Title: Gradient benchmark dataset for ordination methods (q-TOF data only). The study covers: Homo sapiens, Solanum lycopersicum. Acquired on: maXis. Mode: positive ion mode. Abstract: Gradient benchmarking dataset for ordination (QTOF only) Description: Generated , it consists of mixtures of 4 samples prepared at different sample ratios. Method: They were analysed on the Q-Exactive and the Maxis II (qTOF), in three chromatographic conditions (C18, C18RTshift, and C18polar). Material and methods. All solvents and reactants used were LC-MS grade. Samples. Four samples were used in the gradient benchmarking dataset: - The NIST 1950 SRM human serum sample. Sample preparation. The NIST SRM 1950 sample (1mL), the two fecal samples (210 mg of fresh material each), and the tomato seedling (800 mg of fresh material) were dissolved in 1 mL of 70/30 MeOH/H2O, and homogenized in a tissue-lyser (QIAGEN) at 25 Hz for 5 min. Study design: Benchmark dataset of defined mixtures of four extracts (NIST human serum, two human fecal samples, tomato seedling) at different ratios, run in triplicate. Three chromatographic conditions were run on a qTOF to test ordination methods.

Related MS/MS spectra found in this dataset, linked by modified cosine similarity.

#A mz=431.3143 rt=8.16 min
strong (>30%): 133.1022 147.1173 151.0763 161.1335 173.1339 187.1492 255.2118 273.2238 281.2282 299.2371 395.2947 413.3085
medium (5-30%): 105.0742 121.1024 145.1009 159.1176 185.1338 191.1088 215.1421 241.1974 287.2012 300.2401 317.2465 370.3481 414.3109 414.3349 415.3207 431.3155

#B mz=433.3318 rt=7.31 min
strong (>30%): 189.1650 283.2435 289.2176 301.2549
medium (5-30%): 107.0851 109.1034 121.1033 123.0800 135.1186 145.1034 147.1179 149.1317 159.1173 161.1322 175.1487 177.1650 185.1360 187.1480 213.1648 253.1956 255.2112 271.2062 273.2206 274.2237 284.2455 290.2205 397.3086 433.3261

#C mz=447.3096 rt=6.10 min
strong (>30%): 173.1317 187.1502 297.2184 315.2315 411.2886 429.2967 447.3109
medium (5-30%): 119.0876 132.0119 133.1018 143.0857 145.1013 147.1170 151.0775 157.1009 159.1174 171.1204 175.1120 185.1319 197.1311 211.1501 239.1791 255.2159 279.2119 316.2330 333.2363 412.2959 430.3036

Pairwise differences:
C - A: 15.9953 (+O)
B - A: 2.0175 (+H2)

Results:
A: [M+H]+ of C27H42O4. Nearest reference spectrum Hecogenin, CC1CCC2(OC1)OC1CC3C4CCC5CC(O)CCC5(C)C4CC(=O)C3(C)C1C2C; the fit is partial, so an isomer is as likely.
C: Fragment formulas: 411.2886 C27H39O3+, 315.2315 C21H31O2+, 187.1502 C14H19+, 185.1319 C14H17+, 145.1013 C11H13+, 133.1018 C10H13+. Likely formula C27H42O5 ([M+H]+, ion C27H43O5+). Class: Prenol lipids. Estimated probability 0.91.
B: Peaks explained: 301.2549 C21H33O+, 289.2176 C19H29O2+, 283.2435 C21H31+, 189.1650 C14H21+. Composition C27H45O4+; not identified further. Class: Prenol lipids. Estimated probability 1.00.
